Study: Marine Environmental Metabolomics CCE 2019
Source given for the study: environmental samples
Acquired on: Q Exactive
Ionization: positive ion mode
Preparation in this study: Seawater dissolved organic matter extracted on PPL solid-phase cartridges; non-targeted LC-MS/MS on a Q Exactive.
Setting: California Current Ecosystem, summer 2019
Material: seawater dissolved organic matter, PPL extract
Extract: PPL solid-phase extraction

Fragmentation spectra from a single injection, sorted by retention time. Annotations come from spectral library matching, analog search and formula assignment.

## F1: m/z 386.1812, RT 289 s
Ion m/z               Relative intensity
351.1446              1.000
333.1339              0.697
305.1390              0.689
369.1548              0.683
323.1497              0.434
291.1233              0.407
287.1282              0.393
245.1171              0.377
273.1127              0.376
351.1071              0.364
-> Ion formula C18H28NO8+; adduct and structure open.
Peak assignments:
245.1171: C15H17O3+
273.1127: C16H17O4+
287.1282: C17H19O4+ (CH9NO4 lost)
291.1233: C16H19O5+ (C2H9NO3 lost)
305.1390: C17H21O5+ (CH7NO3 lost)
323.1497: C17H23O6+ (CH5NO2 lost)
333.1339: C18H21O6+ (2 H2O + NH3 lost)
351.1446: C18H23O7+ (H2O + NH3 lost)
369.1548: C18H25O8+ (NH3 lost)

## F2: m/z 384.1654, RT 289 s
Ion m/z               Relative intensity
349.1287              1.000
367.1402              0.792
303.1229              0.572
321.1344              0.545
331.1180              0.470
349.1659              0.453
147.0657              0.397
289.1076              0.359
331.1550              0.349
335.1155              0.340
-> Ion formula C18H26NO8+; adduct and structure open.
Peak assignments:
147.0657: C6H11O4+
289.1076: C16H17O5+ (C2H9NO3 lost)
303.1229: C17H19O5+ (CH7NO3 lost)
321.1344: C17H21O6+ (CH5NO2 lost)
331.1180: C18H19O6+ (2 H2O + NH3 lost)
349.1287: C18H21O7+ (H2O + NH3 lost)
367.1402: C18H23O8+ (NH3 lost)

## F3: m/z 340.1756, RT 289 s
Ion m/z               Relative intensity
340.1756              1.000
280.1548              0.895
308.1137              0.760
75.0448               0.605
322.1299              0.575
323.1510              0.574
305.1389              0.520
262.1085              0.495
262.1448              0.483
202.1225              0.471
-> Ion formula C17H26NO6+; adduct and structure open.
Peak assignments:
75.0448: C3H7O2+
202.1225: C13H16NO+
262.1085: C14H16NO4+ (C3H10O2 lost)
262.1448: C15H20NO3+ (C2H6O3 lost)
280.1548: C15H22NO4+ (C2H4O2 lost)
305.1389: C17H21O5+ (H2O + NH3 lost)
323.1510: C17H23O6+ (NH3 lost)
340.1756: C17H26NO6+ precursor

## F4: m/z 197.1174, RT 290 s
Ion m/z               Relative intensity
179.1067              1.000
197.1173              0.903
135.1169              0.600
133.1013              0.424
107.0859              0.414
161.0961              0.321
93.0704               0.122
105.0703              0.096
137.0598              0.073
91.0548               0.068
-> C11H16O3, seen as [M+H]+. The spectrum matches Loliolide, CC1(C)CC(O)CC2(C)OC(=O)C=C12 (MSI level 2).
Peak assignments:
91.0548: C7H7+
93.0704: C7H9+
105.0703: C8H9+ (C3H8O3 lost)
107.0859: C8H11+ (C3H6O3 lost)
133.1013: C10H13+ (CH2O2 + H2O lost)
135.1169: C10H15+ (CH2O3 lost)
137.0598: C8H9O2+ (C3H8O lost)
161.0961: C11H13O+ (2 H2O lost)
179.1067: C11H15O2+ (H2O lost)
197.1173: C11H17O3+ precursor

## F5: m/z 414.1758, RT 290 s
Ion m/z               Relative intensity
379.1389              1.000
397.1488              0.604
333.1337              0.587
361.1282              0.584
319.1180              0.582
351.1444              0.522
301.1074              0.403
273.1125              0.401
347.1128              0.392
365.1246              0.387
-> Likely formula C19H24O9 ([M+NH4]+, ion C19H28NO9+).
Peak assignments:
273.1125: C16H17O4+
301.1074: C17H17O5+
319.1180: C17H19O6+ (C2H9NO3 lost)
333.1337: C18H21O6+ (CH7NO3 lost)
347.1128: C18H19O7+ (CH9NO2 lost)
351.1444: C18H23O7+ (CH5NO2 lost)
361.1282: C19H21O7+ (2 H2O + NH3 lost)
365.1246: C18H21O8+ (CH7NO lost)
379.1389: C19H23O8+ (H2O + NH3 lost)
397.1488: C19H25O9+ (NH3 lost)

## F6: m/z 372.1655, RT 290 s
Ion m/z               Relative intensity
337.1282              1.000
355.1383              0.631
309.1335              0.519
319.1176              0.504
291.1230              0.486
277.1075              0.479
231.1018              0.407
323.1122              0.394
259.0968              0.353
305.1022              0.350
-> Likely formula C17H22O8 ([M+NH4]+, ion C17H26NO8+).
Peak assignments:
231.1018: C14H15O3+
259.0968: C15H15O4+
277.1075: C15H17O5+ (C2H9NO3 lost)
291.1230: C16H19O5+ (CH7NO3 lost)
305.1022: C16H17O6+ (CH9NO2 lost)
309.1335: C16H21O6+ (CH5NO2 lost)
319.1176: C17H19O6+ (2 H2O + NH3 lost)
323.1122: C16H19O7+ (CH7NO lost)
337.1282: C17H21O7+ (H2O + NH3 lost)
355.1383: C17H23O8+ (NH3 lost)

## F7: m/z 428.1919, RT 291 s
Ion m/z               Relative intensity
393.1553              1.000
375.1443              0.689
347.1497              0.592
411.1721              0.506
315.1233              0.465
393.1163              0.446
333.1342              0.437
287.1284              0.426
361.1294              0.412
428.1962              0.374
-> Likely formula C20H26O9 ([M+NH4]+, ion C20H30NO9+).
Peak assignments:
287.1284: C17H19O4+
315.1233: C18H19O5+
333.1342: C18H21O6+ (C2H9NO3 lost)
347.1497: C19H23O6+ (CH7NO3 lost)
361.1294: C19H21O7+ (CH9NO2 lost)
375.1443: C20H23O7+ (2 H2O + NH3 lost)
393.1553: C20H25O8+ (H2O + NH3 lost)
428.1962: C20H30NO9+ precursor

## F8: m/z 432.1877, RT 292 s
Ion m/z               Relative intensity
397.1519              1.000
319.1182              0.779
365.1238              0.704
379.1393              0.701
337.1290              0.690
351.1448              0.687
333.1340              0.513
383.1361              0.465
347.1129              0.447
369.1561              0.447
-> Ion formula C19H30NO10+; adduct and structure open.
Peak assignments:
319.1182: C17H19O6+
333.1340: C18H21O6+ (CH9NO4 lost)
337.1290: C17H21O7+ (C2H9NO3 lost)
347.1129: C18H19O7+ (CH11NO3 lost)
351.1448: C18H23O7+ (CH7NO3 lost)
365.1238: C18H21O8+ (CH9NO2 lost)
369.1561: C18H25O8+ (CH5NO2 lost)
379.1393: C19H23O8+ (2 H2O + NH3 lost)
383.1361: C18H23O9+ (CH7NO lost)
397.1519: C19H25O9+ (H2O + NH3 lost)
